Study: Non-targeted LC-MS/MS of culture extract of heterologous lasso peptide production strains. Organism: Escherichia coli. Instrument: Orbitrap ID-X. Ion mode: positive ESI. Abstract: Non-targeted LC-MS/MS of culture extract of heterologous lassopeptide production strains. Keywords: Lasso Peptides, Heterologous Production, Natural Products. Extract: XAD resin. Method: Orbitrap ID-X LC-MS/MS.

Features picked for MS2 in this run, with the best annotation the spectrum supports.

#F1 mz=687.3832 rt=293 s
687.3801 (9%) (precursor),
572.3188 (42%) (C28H42N7O6+),
544.3236 (18%) (C27H42N7O5+),
459.2355 (21%),
376.1990 (6%) (C18H26N5O4+),
362.1825 (80%),
334.1878 (6%) (C16H24N5O3+),
326.2079 (45%),
249.0986 (100%) (C11H13N4O3+),
245.1137 (4%),
229.1551 (8%) (C11H21N2O3+),
221.1036 (33%) (C10H13N4O2+),
211.1443 (54%) (C11H19N2O2+),
183.1493 (67%) (C10H19N2O+),
116.0706 (21%) (C5H10NO2+),
110.0714 (4%) (C5H8N3+),
86.0964 (7%) (C5H12N+)
Annotation?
Ion C33H51N8O8+, likely [M+H]+ of C33H50N8O8; structure open. Estimated probability 0.97.
Chance of each structure for C33H50N8O8 [M+H]+: CC(C)CC(NC(=O)C1CCCN1C(=O)C(CC(C)C)NC(=O)C(Cc1cnc[nH]1)NC(=O)C1CCC(=O)N1)C(=O)N1CCCC1C(=O)O (in silico) 7% | CCC(C)C(NC(=O)C1CCCN1C(=O)C(CC(C)C)NC(=O)C(Cc1cnc[nH]1)NC(=O)C1CCC(=O)N1)C(=O)N1CCCC1C(=O)O (in silico) 5% | something else 88%

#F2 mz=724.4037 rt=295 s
724.3990 (24%) (precursor),
609.3386 (16%) (C32H45N6O6+),
480.2811 (95%) (C23H38N5O6+),
399.2047 (7%),
383.2307 (4%),
365.2185 (96%),
337.2238 (100%),
326.2073 (7%),
268.1663 (7%) (C13H22N3O3+),
252.1347 (19%) (C12H18N3O3+),
245.1290 (15%) (C14H17N2O2+),
244.1295 (22%),
243.1496 (8%) (C15H19N2O+),
240.1711 (12%) (C12H22N3O2+),
229.1550 (7%) (C11H21N2O3+),
217.1340 (21%) (C13H17N2O+),
211.1443 (15%) (C11H19N2O2+),
183.1495 (60%) (C10H19N2O+),
155.0816 (39%) (C7H11N2O2+),
127.0867 (10%) (C6H11N2O+),
120.0808 (6%) (C8H10N+),
116.0707 (7%) (C5H10NO2+),
86.0964 (10%) (C5H12N+)
What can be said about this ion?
Ion C37H54N7O8+, likely [M+H]+ of C37H53N7O8; structure open. Likely class: Polypeptides. Estimated probability 0.95.
Chance of each structure for C37H53N7O8 [M+H]+: CCC(C)C(NC(=O)C1CCCN1C(=O)CNC(=O)C1CCCN1C(=O)C(Cc1ccccc1)NC(=O)C1CCCN1)C(=O)N1CCCC1C(=O)O (in silico) 15% | CC(C)CC(NC(=O)C1CCCN1C(=O)CNC(=O)C1CCCN1C(=O)C(Cc1ccccc1)NC(=O)C1CCCN1)C(=O)N1CCCC1C(=O)O (in silico) 3% | something else 82%

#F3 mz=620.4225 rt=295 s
620.4194 (6%) (precursor),
251.1030 (6%),
245.1294 (6%),
229.1552 (26%),
217.1341 (8%),
183.1493 (4%),
177.1123 (13%) (C8H17O4+),
147.1015 (6%) (C7H15O3+),
133.0858 (65%),
116.0706 (5%),
103.0750 (5%) (C5H11O2+),
89.0595 (100%) (C4H9O2+),
87.0438 (13%) (C4H7O2+),
86.0962 (9%)
What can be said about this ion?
Ion C28H62NO13+, likely [M+NH4]+ of C28H58O13; structure open. Estimated probability 0.91.

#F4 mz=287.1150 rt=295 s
230.0931 (14%) (C12H12N3O2+),
186.1029 (10%) (C11H12N3+),
175.0868 (100%) (C10H11N2O+),
157.0761 (20%) (C10H9N2+)
Annotation?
Ion C14H15N4O3+, likely [M+H]+ of C14H14N4O3; structure open. Likely class: Pteridines and derivatives. Estimated probability 0.92.
Chance of each structure for C14H14N4O3 [M+H]+: 10-(methoxymethyl)-7,8-dimethylbenzo[g]pteridine-2,4-dione, COCn1c2nc(=O)[nH]c(=O)c-2nc2cc(C)c(C)cc21 32% | 10-(2-hydroxyethyl)-7,8-dimethylbenzo[g]pteridine-2,4-dione, Cc1cc2nc3c(=O)[nH]c(=O)nc-3n(CCO)c2cc1C 8% | COCn1c(=O)nc(O)c2nc3cc(C)c(C)cc3nc21 (in silico) 4% | Cc1cc2c(cc1C)[n+]([O-])c1c(=O)n(C)c(=O)nc-1n2C 3% | something else 53%

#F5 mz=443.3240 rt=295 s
312.2284 (7%) (C16H30N3O3+),
245.1862 (60%) (C12H25N2O3+),
231.1707 (5%) (C11H23N2O3+),
213.1599 (11%) (C11H21N2O2+),
199.1801 (4%) (C11H23N2O+),
199.1442 (52%) (C10H19N2O2+),
185.1650 (20%) (C10H21N2O+),
171.1492 (97%) (C9H19N2O+),
132.1018 (5%) (C6H14NO2+),
101.0597 (5%) (C5H9O2+),
86.0963 (100%) (C5H12N+),
83.0491 (6%) (C5H7O+),
72.0807 (99%) (C4H10N+),
70.0651 (9%) (C4H8N+)
What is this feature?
Ion C22H43N4O5+, likely [M+H]+ of C22H42N4O5; structure open. Estimated probability 1.00.

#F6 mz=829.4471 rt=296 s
829.4487 (7%) (precursor),
659.3378 (13%),
588.3020 (46%) (C29H42N5O8+),
491.2488 (8%),
486.2711 (12%),
471.2221 (6%),
458.2759 (6%),
344.1815 (100%),
339.2022 (5%),
326.1709 (5%),
316.1655 (8%) (C17H22N3O3+),
296.1605 (4%),
245.1286 (12%) (C14H17N2O2+),
242.1502 (4%) (C11H20N3O3+),
229.1184 (13%) (C10H17N2O4+),
227.1027 (39%) (C10H15N2O4+),
217.1336 (25%) (C13H17N2O+),
199.1076 (21%) (C9H15N2O3+),
171.1127 (5%) (C8H15N2O2+),
169.0970 (8%) (C8H13N2O2+),
143.1177 (8%) (C7H15N2O+),
141.1021 (6%) (C7H13N2O+),
120.0806 (7%) (C8H10N+)
What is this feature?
Ion C40H61N8O11+, likely [M+H]+ of C40H60N8O11; structure open. Estimated probability 0.93.

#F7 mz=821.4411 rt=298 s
607.3083 (26%),
581.3652 (24%),
550.2863 (34%),
522.2907 (6%),
437.2032 (86%),
409.2089 (43%),
391.1975 (5%),
385.2453 (26%),
367.2343 (10%),
338.1346 (41%),
310.2130 (8%) (C16H28N3O3+),
292.1301 (4%),
272.1608 (27%),
255.0974 (4%) (C11H15N2O5+),
215.1391 (96%) (C10H19N2O3+),
197.1284 (14%) (C10H17N2O2+),
169.1335 (100%) (C9H17N2O+),
155.0814 (10%) (C7H11N2O2+),
127.0865 (14%) (C6H11N2O+)
Which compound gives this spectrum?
Ion C38H61N8O12+, likely [M+H]+ of C38H60N8O12; structure open. Estimated probability 0.91.
Chance of each structure for C38H60N8O12 [M+H]+: CC(C)CC(NC(=O)C(NC(=O)C1CCCN1C(=O)C(CCC(=O)O)NC(=O)C1CCC(=O)N1)C(C)C)C(=O)NCC(=O)N1CCCC1C(=O)NC(C(=O)O)C(C)C (in silico) 20% | something else 80%

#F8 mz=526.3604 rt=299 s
526.3638 (10%) (precursor),
395.2664 (20%) (C20H35N4O4+),
367.2693 (17%) (C19H35N4O3+),
324.2313 (7%),
282.1825 (45%),
261.1600 (6%) (C15H21N2O2+),
255.0880 (8%) (C13H11N4O2+),
245.1870 (11%) (C12H25N2O3+),
229.1559 (7%),
226.1186 (5%) (C10H16N3O3+),
211.1446 (24%) (C11H19N2O2+),
199.1810 (10%) (C11H23N2O+),
199.1342 (5%),
198.1329 (10%),
197.1289 (15%) (C10H17N2O2+),
183.1494 (29%) (C10H19N2O+),
170.1368 (6%),
169.1335 (11%) (C9H17N2O+),
169.0975 (44%) (C8H13N2O2+),
162.0917 (12%) (C10H12NO+),
156.0770 (6%) (C6H10N3O2+),
141.1023 (56%) (C7H13N2O+),
120.0805 (6%) (C8H10N+),
116.0705 (22%) (C5H10NO2+),
98.0962 (5%) (C6H12N+),
86.0963 (100%) (C5H12N+),
84.0442 (6%) (C4H6NO+),
72.0807 (13%) (C4H10N+)
Identity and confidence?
Ion C26H48N5O6+, likely [M+H]+ of C26H47N5O6; structure open. Estimated probability 0.94.
Chance of each structure for C26H47N5O6 [M+H]+: CC(C)CC(N)C(=O)N1CCCC1C(=O)NC(C)C(=O)NC(CC(C)C)C(=O)NC(CC(C)C)C(=O)O 12% | something else 88%

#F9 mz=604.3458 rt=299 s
604.3442 (9%) (precursor),
586.3328 (4%) (C29H44N7O6+),
489.2812 (22%) (C24H37N6O5+),
471.2709 (5%) (C24H35N6O4+),
461.2870 (7%) (C23H37N6O4+),
376.2000 (18%) (C20H28N2O5+•),
326.2078 (43%),
279.1457 (73%) (C13H19N4O3+),
264.1420 (5%) (C7H18N7O4+),
263.1395 (7%),
261.1346 (27%),
251.1505 (15%) (C12H19N4O2+),
245.1290 (6%) (C14H17N2O2+),
229.1551 (9%) (C11H21N2O3+),
217.1339 (10%) (C13H17N2O+),
211.1443 (60%) (C11H19N2O2+),
183.1493 (76%) (C10H19N2O+),
166.0612 (100%) (C7H8N3O2+),
138.0662 (8%) (C6H8N3O+),
120.0808 (5%) (C8H10N+),
116.0706 (25%) (C5H10NO2+),
110.0713 (24%) (C5H8N3+),
86.0964 (11%) (C5H12N+)
Annotation?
Ion C29H46N7O7+, likely [M+H]+ of C29H45N7O7; structure open. Estimated probability 0.96.

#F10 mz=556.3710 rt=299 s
556.3705 (12%) (precursor),
443.2871 (14%) (C21H39N4O6+),
425.2770 (11%) (C21H37N4O5+),
342.1814 (10%),
332.1461 (16%) (C13H22N3O7+),
328.1662 (15%),
324.2285 (9%) (C17H30N3O3+),
312.1923 (14%) (C15H26N3O4+),
300.1718 (8%),
245.1293 (10%) (C14H17N2O2+),
244.1296 (9%) (C10H18N3O4+),
233.1501 (18%) (C10H21N2O4+),
229.1551 (100%) (C11H21N2O3+),
227.1030 (20%) (C10H15N2O4+),
217.1340 (11%) (C13H17N2O+),
215.1393 (12%) (C10H19N2O3+),
211.1444 (41%) (C11H19N2O2+),
199.1079 (14%) (C9H15N2O3+),
183.1494 (53%) (C10H19N2O+),
181.0974 (26%) (C9H13N2O2+),
171.1494 (19%) (C9H19N2O+),
153.1023 (21%) (C8H13N2O+),
127.0866 (12%) (C6H11N2O+),
120.0808 (23%) (C8H10N+),
106.0497 (11%) (C3H8NO3+),
86.0963 (42%) (C5H12N+),
84.0443 (11%) (C4H6NO+),
72.0807 (27%) (C4H10N+)
What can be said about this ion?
Ion C27H50N5O7+, likely [M+H]+ of C27H49N5O7; structure open. Estimated probability 0.99.

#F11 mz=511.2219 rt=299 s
346.1430 (14%),
328.1327 (5%),
318.1484 (45%),
300.1382 (66%),
254.1503 (15%),
236.1397 (40%),
233.0594 (79%) (C16H9O2+),
215.0490 (23%),
205.0645 (5%) (C15H9O+),
176.0379 (46%),
166.0866 (7%),
151.0504 (16%),
148.0429 (11%) (C8H5FN2+•),
143.1181 (28%) (C7H15N2O+),
120.0809 (8%) (C8H10N+),
86.0965 (100%) (C5H12N+),
84.0445 (9%) (C4H6NO+),
75.0553 (5%) (C2H7N2O+),
70.0652 (5%) (C4H8N+)
What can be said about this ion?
Formula only (level 4): C24H27FN8O4, [M+H]+.

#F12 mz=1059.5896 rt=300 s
531.2996 (26%),
530.2966 (25%),
376.2241 (6%),
302.1505 (6%) (C16H20N3O3+),
230.1582 (25%),
229.1550 (100%) (C11H21N2O3+),
155.0815 (9%) (C7H11N2O2+),
127.0866 (14%) (C6H11N2O+),
120.0808 (4%) (C8H10N+)
What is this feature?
Ion formula C54H79N10O12+; adduct and structure open. Likely class: Polypeptides. Estimated probability 0.96.
Chance of each structure for C27H39N5O6 [2M+H]+: CCC(C)C(NC(=O)C1CCCN1C(=O)C(Cc1ccccc1)NC(=O)C1CCCN1C(=O)CN)C(=O)O 30% | CC(C)CC(NC(=O)C1CCCN1C(=O)C(Cc1ccccc1)NC(=O)C1CCCN1C(=O)CN)C(=O)O 21% | something else 49%
